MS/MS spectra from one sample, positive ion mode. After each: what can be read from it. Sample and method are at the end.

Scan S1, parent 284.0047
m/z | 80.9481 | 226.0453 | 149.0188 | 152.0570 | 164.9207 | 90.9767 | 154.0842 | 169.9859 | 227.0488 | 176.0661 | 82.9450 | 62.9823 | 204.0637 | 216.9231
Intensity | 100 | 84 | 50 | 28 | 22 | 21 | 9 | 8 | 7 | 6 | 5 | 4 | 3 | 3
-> Unassigned. RT = 22 s

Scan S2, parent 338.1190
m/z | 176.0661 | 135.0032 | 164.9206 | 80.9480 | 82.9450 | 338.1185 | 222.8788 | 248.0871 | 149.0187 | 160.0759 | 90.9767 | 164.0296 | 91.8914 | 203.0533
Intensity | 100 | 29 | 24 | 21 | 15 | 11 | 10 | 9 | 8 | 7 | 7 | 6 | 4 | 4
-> Not annotated. RT = 25 s

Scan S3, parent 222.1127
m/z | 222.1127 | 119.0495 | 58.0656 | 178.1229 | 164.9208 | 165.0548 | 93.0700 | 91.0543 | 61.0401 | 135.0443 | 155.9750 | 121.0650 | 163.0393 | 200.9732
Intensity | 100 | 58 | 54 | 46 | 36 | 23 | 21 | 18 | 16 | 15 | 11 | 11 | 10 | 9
annotation | C12H16NO3+ (precursor) | C8H7O+ (C4H9NO2 lost) | C3H8N+ (C9H8O3 lost) | C11H16NO+ (CO2 lost) | - | C9H9O3+ (C3H7N lost) | C7H9+ (C5H7NO3 lost) | C7H7+ (C5H9NO3 lost) | - | C8H7O2+ (C4H9NO lost) | - | C8H9O+ (C4H7NO2 lost) | C9H7O3+ (C3H9N lost) | -
-> The ion is C12H16NO3+. Confidence 1.00. RT = 28 s

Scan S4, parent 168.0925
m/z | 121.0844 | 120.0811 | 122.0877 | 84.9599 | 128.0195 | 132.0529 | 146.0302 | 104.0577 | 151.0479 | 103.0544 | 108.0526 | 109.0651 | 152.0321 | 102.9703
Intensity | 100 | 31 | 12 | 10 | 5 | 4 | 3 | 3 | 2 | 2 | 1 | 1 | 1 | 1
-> No confident match or formula. RT = 33 s

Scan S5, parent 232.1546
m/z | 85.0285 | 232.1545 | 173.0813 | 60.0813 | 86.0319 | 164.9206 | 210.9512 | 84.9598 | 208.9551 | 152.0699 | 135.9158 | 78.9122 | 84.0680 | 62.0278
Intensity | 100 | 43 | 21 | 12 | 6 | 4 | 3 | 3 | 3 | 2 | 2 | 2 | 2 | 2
annotation | C4H5O2+ (C7H17NO2 lost) | C11H22NO4+ (precursor) | C8H13O4+ (C3H9N lost) | C3H10N+ (C8H12O4 lost) | - | - | - | - | - | - | - | - | - | -
-> Lipid: CAR 4:0 (C11H21NO4, [M+H]+). RT = 38 s

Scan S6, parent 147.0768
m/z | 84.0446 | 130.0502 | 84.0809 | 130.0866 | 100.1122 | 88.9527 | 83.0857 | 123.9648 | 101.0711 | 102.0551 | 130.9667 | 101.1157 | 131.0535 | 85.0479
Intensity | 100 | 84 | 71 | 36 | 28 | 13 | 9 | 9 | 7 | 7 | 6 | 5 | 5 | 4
annotation | C4H6NO+ (CH5NO2 lost) | C5H8NO3+ (NH3 lost) | - | - | - | - | - | - | C4H9N2O+ (CH2O2 lost) | C4H8NO2+ (CH3NO lost) | - | - | - | -
-> [M+H]+ of C5H10N2O3: Glutamine, NC(=O)CCC(N)C(=O)O. Class: Carboxylic acids and derivatives. Confidence 0.95. RT = 39 s.
Structure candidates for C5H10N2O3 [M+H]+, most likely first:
  Glutamine, NC(=O)CCC(N)C(=O)O (0.95)
  none of these (0.05)

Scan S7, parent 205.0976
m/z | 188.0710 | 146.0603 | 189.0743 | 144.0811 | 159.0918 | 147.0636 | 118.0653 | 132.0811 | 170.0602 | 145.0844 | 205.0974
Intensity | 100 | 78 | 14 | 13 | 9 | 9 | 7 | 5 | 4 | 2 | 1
annotation | C11H10NO2+ (NH3 lost) | C9H8NO+ (C2H5NO lost) | - | C10H10N+ (CH3NO2 lost) | C10H11N2+ (CH2O2 lost) | - | C8H8N+ (C3H5NO2 lost) | C9H10N+ (C2H3NO2 lost) | C11H8NO+ (H2O + NH3 lost) | - | C11H13N2O2+ (precursor)
-> [M+H]+, C11H12N2O2, OC(=O)C(N)Cc1c[nH]c2ccccc12, Tryptophan [level 2] The isomer O=C(O)CNCc1c[nH]c2ccccc12 fits about as well. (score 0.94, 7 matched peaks). RT = 62 s

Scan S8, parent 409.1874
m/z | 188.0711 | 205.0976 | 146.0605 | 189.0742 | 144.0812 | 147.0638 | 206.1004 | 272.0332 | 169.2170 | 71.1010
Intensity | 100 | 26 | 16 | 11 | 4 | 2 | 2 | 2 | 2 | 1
annotation | C11H10NO2+ | C11H13N2O2+ | C9H8NO+ | - | C10H10N+ | - | - | - | - | -
-> The ion is C22H25N4O4+. Confidence 0.99. RT = 65 s.
Structure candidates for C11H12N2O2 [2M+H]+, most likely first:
  Tryptophan, NC(Cc1c[nH]c2ccccc12)C(=O)O (0.30)
  none of these (0.70)

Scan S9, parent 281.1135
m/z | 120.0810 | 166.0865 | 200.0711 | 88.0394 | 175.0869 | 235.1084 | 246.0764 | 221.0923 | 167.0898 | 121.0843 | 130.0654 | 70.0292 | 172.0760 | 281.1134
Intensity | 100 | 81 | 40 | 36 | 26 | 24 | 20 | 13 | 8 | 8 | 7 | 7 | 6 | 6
annotation | C8H10N+ phenylalanine immonium | C9H12NO2+ (*NC(Cc1ccccc1)C(=O)O) | C12H10NO2+ (CH7NO3 lost) | C3H6NO2+ (C10H11NO3 lost) | C10H11N2O+ (C3H6O4 lost) | C12H15N2O3+ (CH2O2 lost) | C13H12NO4+ (H2O + NH3 lost) | C11H13N2O3+ (*C(N)C(=O)NC(Cc1ccccc1)C(=O)O) | - | - | C9H8N+ (C4H9NO5 lost) | C3H4NO+ | C11H10NO+ (C2H7NO4 lost) | C13H17N2O5+ (precursor)
-> Neutral formula C13H16N2O5 ([M+H]+); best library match Asp-Phe, SMILES NC(CC(=O)O)C(=O)NC(Cc1ccccc1)C(=O)O. RT = 69 s

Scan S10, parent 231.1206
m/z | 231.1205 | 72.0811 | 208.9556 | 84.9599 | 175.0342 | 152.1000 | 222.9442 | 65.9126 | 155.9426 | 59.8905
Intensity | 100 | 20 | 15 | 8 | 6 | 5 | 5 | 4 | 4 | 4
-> Unknown. RT = 70 s

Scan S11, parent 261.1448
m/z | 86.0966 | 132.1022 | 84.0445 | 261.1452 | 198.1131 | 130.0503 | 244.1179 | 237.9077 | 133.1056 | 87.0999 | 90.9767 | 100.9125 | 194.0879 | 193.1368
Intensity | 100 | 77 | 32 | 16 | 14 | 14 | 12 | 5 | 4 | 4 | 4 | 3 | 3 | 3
annotation | C5H12N+ (C6H9NO5 lost) | C6H14NO2+ (C5H7NO3 lost) | C4H6NO+ (C7H15NO4 lost) | C11H21N2O5+ (precursor) | C10H16NO3+ (CH5NO2 lost) | C5H8NO3+ (C6H13NO2 lost) | C11H18NO5+ (NH3 lost) | - | - | - | - | - | - | -
-> Putatively gamma-Glutamylleucine (C11H20N2O5, [M+H]+): CC(C)CC(NC(=O)CCC(N)C(=O)O)C(=O)O Isomers are not excluded. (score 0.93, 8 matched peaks). RT = 71 s

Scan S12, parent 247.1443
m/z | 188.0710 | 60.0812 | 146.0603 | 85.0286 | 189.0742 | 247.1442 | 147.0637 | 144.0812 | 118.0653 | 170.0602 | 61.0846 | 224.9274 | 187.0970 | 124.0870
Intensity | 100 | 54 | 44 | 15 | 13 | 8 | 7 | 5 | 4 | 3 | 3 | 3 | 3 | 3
annotation | C11H10NO2+ (C3H9N lost) | C3H10N+ protonated trimethylamine | C9H8NO+ (C5H11NO lost) | - | - | C14H19N2O2+ (precursor) | - | C10H10N+ (C4H9NO2 lost) | C8H8N+ (*c1c[nH]c2ccccc12) | C11H8NO+ (C3H11NO lost) | - | - | - | -
-> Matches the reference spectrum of Hypaphorine. Formula C14H18N2O2, ion [M+H]+, structure C[N+](C)(C)C(Cc1c[nH]c2ccccc12)C(=O)[O-]. A positional isomer or stereoisomer could give the same spectrum. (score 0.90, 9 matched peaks). RT = 106 s

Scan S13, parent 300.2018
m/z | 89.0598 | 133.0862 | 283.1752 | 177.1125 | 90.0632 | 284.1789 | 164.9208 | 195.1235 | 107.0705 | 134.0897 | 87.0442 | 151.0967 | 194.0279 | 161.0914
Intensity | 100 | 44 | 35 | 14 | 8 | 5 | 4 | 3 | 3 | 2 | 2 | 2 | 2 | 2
annotation | C4H9O2+ (*CCOCCO) | C6H13O3+ (*CCOCCOCCO) | C12H27O7+ (NH3 lost) | - | - | - | - | - | - | - | - | - | - | -
-> [M+NH4]+ of C12H26O7: Hexaethylene glycol, OCCOCCOCCOCCOCCOCCO. Confidence 0.93. RT = 114 s.
Structure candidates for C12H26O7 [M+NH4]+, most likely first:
  Hexaethylene glycol, OCCOCCOCCOCCOCCOCCO (0.93)
  none of these (0.07)

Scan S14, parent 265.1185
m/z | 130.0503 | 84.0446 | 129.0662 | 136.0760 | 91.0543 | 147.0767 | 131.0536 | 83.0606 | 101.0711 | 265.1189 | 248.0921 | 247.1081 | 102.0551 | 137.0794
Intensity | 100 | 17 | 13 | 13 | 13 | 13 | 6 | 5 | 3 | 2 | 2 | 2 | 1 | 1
annotation | C5H8NO3+ (*C(CCC(=N)O)C(=O)O) | C4H6NO+ (C9H11NO3 lost) | C5H9N2O2+ (C8H8O2 lost) | C8H10NO+ (*N=C(O)Cc1ccccc1) | C7H7+ benzyl/tropylium | C5H11N2O3+ (C8H6O lost) | - | C4H7N2+ (C9H10O4 lost) | C4H9N2O+ (C9H8O3 lost) | C13H17N2O4+ (precursor) | C13H14NO4+ (NH3 lost) | C13H15N2O3+ (H2O lost) | C4H8NO2+ (C9H9NO2 lost) | -
-> Phenylacetylglutamine, C13H16N2O4, [M+H]+, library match (level 2). SMILES N=C(O)CCC(N=C(O)Cc1ccccc1)C(=O)O. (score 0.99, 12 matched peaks). RT = 122 s

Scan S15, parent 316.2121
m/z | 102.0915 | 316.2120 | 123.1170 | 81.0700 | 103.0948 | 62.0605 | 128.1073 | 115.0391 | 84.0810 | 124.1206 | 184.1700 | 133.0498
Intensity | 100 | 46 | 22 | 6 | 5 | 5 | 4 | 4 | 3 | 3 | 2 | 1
annotation | C5H12NO+ | C16H30NO5+ (precursor) | C9H15+ (C7H15NO5 lost) | C6H9+ | - | C2H8NO+ | - | - | - | - | - | -
-> Ion C16H30NO5+, likely [M+H]+ of C16H29NO5; structure open. Confidence 0.92. RT = 129 s.
Structure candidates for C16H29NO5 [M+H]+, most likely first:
  COC(=O)CCC(=O)OCCN1C(C)(C)CC(O)CC1(C)C (0.11)
  CC1(C)CC(OC(=O)CCCC(=O)O)CC(C)(C)N1CCO (in silico) (0.03)
  COC(=O)CCC(=O)OC1CC(C)(C)N(CCO)C(C)(C)C1 (in silico) (0.03)
  none of these (0.83)

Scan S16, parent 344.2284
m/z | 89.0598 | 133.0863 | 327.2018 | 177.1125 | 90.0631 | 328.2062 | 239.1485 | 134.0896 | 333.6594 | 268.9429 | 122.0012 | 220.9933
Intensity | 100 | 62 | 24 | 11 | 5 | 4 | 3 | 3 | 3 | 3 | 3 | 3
annotation | C4H9O2+ (*CCOCCO) | C6H13O3+ (*CCOCCOCCO) | C14H31O8+ (NH3 lost) | C8H17O4+ (*CCOCCOCCOCCO) | - | - | - | - | - | - | - | -
-> [M+NH4]+ of C14H30O8: heptaethylene glycol, OCCOCCOCCOCCOCCOCCOCCO. Confidence 0.96. RT = 133 s.
Structure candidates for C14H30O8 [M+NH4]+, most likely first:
  heptaethylene glycol, OCCOCCOCCOCCOCCOCCOCCO (0.96)
  none of these (0.04)

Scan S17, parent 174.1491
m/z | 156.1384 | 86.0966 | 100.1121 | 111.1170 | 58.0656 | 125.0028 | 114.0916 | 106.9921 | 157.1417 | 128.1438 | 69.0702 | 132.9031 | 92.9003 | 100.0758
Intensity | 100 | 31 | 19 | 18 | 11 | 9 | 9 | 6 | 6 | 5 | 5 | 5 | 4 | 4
annotation | C9H18NO+ (H2O lost) | C5H12N+ (C4H8O2 lost) | C6H14N+ (C3H6O2 lost) | C8H15+ (CH5NO2 lost) | C3H8N+ (C6H12O2 lost) | - | C6H12NO+ (C3H8O lost) | - | - | C8H18N+ (CH2O2 lost) | C5H9+ (C4H11NO2 lost) | - | - | -
-> Ion C9H20NO2+, likely [M+H]+ of C9H19NO2; structure open. Confidence 0.85. RT = 147 s

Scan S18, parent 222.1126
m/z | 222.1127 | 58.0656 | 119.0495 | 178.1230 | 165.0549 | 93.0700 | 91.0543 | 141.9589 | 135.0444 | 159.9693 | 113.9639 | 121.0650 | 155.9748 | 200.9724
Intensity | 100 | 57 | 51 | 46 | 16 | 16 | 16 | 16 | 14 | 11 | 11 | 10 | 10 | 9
annotation | C12H16NO3+ (precursor) | C3H8N+ (C9H8O3 lost) | C8H7O+ (C4H9NO2 lost) | C11H16NO+ (CO2 lost) | C9H9O3+ (C3H7N lost) | C7H9+ (C5H7NO3 lost) | C7H7+ (C5H9NO3 lost) | - | C8H7O2+ (C4H9NO lost) | - | - | C8H9O+ (C4H7NO2 lost) | - | -
-> The ion is C12H16NO3+. Confidence 1.00. RT = 153 s

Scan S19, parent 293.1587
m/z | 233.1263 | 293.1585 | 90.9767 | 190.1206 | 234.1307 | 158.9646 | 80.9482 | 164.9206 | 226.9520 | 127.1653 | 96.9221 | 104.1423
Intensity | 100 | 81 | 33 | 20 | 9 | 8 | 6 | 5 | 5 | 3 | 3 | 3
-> No annotation. RT = 153 s

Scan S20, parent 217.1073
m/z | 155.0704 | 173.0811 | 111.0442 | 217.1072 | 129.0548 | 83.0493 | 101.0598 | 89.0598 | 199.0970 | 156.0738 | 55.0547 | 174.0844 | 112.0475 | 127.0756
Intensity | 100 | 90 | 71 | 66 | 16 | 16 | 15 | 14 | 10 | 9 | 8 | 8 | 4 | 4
annotation | C8H11O3+ (C2H6O2 lost) | C8H13O4+ (C2H4O lost) | C6H7O2+ (C4H10O3 lost) | C10H17O5+ (precursor) | C6H9O3+ (C4H8O2 lost) | C5H7O+ (C5H10O4 lost) | C5H9O2+ (C5H8O3 lost) | C4H9O2+ (C6H8O3 lost) | C10H15O4+ (H2O lost) | - | C4H7+ (C6H10O5 lost) | - | - | C7H11O2+ (C3H6O3 lost)
-> The ion is C10H17O5+. Confidence 0.99. RT = 163 s

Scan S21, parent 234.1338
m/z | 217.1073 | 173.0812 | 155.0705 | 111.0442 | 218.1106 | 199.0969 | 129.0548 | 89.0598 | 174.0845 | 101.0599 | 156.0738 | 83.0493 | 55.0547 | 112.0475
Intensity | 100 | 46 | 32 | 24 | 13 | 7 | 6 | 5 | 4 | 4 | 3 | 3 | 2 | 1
annotation | C10H17O5+ (NH3 lost) | C8H13O4+ (C2H7NO lost) | C8H11O3+ (C2H9NO2 lost) | C6H7O2+ (C4H13NO3 lost) | - | C10H15O4+ (H2O + NH3 lost) | C6H9O3+ (C4H11NO2 lost) | C4H9O2+ (C6H11NO3 lost) | - | C5H9O2+ (C5H11NO3 lost) | - | - | - | -
-> The ion is C10H20NO5+. Confidence 1.00. RT = 163 s

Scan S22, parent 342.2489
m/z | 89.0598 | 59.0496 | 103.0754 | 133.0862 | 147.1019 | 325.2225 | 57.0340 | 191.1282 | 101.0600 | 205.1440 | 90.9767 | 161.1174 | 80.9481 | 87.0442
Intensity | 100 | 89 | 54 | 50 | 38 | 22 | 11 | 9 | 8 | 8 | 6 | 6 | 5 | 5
annotation | C4H9O2+ | C3H7O+ | C5H11O2+ | C6H13O3+ | C7H15O3+ (C8H21NO4 lost) | C15H33O7+ (NH3 lost) | C3H5O+ | - | C5H9O2+ | - | - | C8H17O3+ (C7H19NO4 lost) | - | C4H7O2+
-> Ion C15H36NO7+, likely [M+NH4]+ of C15H32O7; structure open. Confidence 1.00. RT = 164 s.
Structure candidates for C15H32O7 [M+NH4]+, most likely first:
  CCOCCOCCOCCOCCOCCOCCOC (0.11)
  COCCOCCCOCCOCCOCCOCCOC (in silico) (0.08)
  OCCCOCCCOCCCOCCOCCOCCO (in silico) (0.03)
  none of these (0.78)

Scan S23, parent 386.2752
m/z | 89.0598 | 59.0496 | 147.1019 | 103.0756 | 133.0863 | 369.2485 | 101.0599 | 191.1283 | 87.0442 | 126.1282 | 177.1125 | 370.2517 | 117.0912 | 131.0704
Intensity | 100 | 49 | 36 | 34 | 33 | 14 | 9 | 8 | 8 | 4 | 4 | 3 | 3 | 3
annotation | C4H9O2+ | C3H7O+ | C7H15O3+ | C5H11O2+ | C6H13O3+ | C17H37O8+ (NH3 lost) | C5H9O2+ | C9H19O4+ (C8H21NO4 lost) | C4H7O2+ | - | - | - | - | -
-> Ion C17H40NO8+, likely [M+NH4]+ of C17H36O8; structure open. Confidence 0.98. RT = 169 s

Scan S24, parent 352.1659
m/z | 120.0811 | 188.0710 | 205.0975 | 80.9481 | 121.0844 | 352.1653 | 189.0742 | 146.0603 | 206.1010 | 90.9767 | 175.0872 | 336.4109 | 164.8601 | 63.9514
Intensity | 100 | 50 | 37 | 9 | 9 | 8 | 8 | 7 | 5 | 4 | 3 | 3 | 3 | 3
annotation | C8H10N+ phenylalanine immonium | C11H10NO2+ (*C(Cc1c[nH]c2ccccc12)C(=O)O) | C11H13N2O2+ (*NC(Cc1c[nH]c2ccccc12)C(=O)O) | - | - | C20H22N3O3+ (precursor) | - | C9H8NO+ | - | - | C10H11N2O+ (C10H11NO2 lost) | - | - | -
-> Neutral formula C20H21N3O3 ([M+H]+); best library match H-phe-trp-oh, SMILES NC(Cc1ccccc1)C(=O)NC(Cc1c[nH]c2ccccc12)C(=O)O. Regioisomers cannot be ruled out by MS2. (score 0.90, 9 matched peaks). RT = 172 s

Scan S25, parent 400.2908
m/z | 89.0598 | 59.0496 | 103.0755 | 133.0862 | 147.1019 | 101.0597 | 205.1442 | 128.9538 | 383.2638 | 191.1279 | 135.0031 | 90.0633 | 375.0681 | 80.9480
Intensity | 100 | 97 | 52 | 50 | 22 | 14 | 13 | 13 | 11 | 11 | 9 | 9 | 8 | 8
annotation | C4H9O2+ | C3H7O+ | C5H11O2+ | C6H13O3+ | C7H15O3+ | C5H9O2+ | C10H21O4+ (C8H21NO4 lost) | - | C18H39O8+ (NH3 lost) | C9H19O4+ | - | - | - | -
-> Ion C18H42NO8+, likely [M+NH4]+ of C18H38O8; structure open. Confidence 0.97. RT = 179 s

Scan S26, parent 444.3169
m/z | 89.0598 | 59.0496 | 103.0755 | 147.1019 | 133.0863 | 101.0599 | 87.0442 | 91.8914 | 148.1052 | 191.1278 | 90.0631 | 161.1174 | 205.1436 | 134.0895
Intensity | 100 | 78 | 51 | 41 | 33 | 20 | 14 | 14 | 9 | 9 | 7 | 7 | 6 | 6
annotation | C4H9O2+ | C3H7O+ | C5H11O2+ | C7H15O3+ | C6H13O3+ | C5H9O2+ | C4H7O2+ | - | - | C9H19O4+ | - | C8H17O3+ | C10H21O4+ | -
-> Ion C20H46NO9+, likely [M+NH4]+ of C20H42O9; structure open. Class: Organooxygen compounds. Confidence 0.97. RT = 184 s

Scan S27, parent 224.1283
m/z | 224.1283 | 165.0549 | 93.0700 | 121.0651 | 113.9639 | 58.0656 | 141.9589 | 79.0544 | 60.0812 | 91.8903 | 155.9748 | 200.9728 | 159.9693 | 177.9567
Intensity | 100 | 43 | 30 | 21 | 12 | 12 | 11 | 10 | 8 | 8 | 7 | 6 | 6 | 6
annotation | C12H18NO3+ (precursor) | C9H9O3+ (C3H9N lost) | C7H9+ (C5H9NO3 lost) | C8H9O+ (C4H9NO2 lost) | - | C3H8N+ (C9H10O3 lost) | - | C6H7+ (C6H11NO3 lost) | C3H10N+ (C9H8O3 lost) | - | - | - | - | -
-> The ion is C12H18NO3+. Confidence 1.00. RT = 186 s

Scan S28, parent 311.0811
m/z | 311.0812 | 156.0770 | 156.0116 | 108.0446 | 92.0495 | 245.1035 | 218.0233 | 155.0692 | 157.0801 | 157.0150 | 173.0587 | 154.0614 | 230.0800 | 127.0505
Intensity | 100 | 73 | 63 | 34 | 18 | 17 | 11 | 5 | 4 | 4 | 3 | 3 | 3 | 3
annotation | C12H15N4O4S+ (precursor) | C6H10N3O2+ (C6H5NO2S lost) | C6H6NO2S+ (C6H9N3O2 lost) | C6H6NO+ | C6H6N+ | C12H13N4O2+ (H2O2S lost) | C6H8N3O4S+ (C6H7N lost) | - | - | - | - | C6H8N3O2+ (C6H7NO2S lost) | - | C5H7N2O2+ (C7H8N2O2S lost)
-> [M+H]+, C12H14N4O4S, COc1cc(NS(=O)(=O)c2ccc(N)cc2)nc(OC)n1, Sulfadimethoxine [level 2] The isomer Sulfadoxine (COc1ncnc(NS(=O)(=O)c2ccc(N)cc2)c1OC) fits about as well. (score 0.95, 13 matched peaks). RT = 204 s

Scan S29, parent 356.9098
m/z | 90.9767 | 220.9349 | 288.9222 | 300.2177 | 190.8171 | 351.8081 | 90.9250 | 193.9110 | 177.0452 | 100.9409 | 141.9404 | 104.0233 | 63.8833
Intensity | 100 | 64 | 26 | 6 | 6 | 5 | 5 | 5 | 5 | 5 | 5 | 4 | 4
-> Not annotated. RT = 206 s

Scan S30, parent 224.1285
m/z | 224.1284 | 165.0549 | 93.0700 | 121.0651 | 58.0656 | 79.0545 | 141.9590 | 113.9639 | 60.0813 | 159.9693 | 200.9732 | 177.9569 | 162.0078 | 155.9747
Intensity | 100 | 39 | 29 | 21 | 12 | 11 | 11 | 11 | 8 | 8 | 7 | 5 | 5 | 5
annotation | C12H18NO3+ (precursor) | C9H9O3+ (C3H9N lost) | C7H9+ (C5H9NO3 lost) | C8H9O+ (C4H9NO2 lost) | C3H8N+ (C9H10O3 lost) | C6H7+ (C6H11NO3 lost) | - | - | C3H10N+ (C9H8O3 lost) | - | - | - | - | -
-> The ion is C12H18NO3+. Confidence 1.00. RT = 208 s

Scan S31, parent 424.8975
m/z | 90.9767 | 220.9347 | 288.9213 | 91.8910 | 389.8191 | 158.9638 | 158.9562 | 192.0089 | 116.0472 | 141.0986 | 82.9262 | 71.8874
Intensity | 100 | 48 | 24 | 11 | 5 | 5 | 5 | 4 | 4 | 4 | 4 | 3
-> Unknown. RT = 213 s

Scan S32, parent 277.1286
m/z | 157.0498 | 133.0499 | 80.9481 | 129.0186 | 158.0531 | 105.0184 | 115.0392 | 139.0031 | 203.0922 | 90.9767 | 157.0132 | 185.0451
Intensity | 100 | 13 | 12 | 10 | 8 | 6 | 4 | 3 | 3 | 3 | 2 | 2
annotation | C7H9O4+ (C5H12O3 lost) | C5H9O4+ (C7H12O3 lost) | - | C5H5O4+ (C7H16O3 lost) | - | C3H5O4+ (C9H16O3 lost) | C5H7O3+ (C7H14O4 lost) | - | C9H15O5+ (C3H6O2 lost) | - | - | -
-> Putatively Triethyl citrate (C12H20O7, [M+H]+): C(C)OC(=O)C(O)(CC(=O)OCC)CC(=O)OCC. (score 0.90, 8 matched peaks). RT = 218 s

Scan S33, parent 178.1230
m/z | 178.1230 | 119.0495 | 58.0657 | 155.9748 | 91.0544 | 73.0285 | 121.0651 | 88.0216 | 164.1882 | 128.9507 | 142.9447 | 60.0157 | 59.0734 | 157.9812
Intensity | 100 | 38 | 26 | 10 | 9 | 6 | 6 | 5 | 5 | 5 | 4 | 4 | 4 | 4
annotation | C11H16NO+ (precursor) | C8H7O+ (C3H9N lost) | C3H8N+ (C8H8O lost) | - | C7H7+ (C4H9NO lost) | - | C8H9O+ (C3H7N lost) | - | - | - | - | - | - | -
-> The ion is C11H16NO+. Confidence 1.00. RT = 223 s.
Structure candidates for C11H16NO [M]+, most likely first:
  trimethyl(phenacyl)azanium, C[N+](C)(C)CC(=O)c1ccccc1 (0.40)
  (2-formylphenyl)methyl-trimethylazanium, C[N+](C)(C)Cc1ccccc1C=O (0.14)
  (3-formylphenyl)methyl-trimethylazanium, C[N+](C)(C)Cc1cccc(C=O)c1 (0.10)
  (4-formylphenyl)methyl-trimethylazanium, C[N+](C)(C)Cc1ccc(C=O)cc1 (0.03)
  none of these (0.33)

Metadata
Organism or sample type: Homo sapiens
Acquired on: Q Exactive
Sample: material: serum
Title: U19 T1000 Serum Untargeted Metabolomics
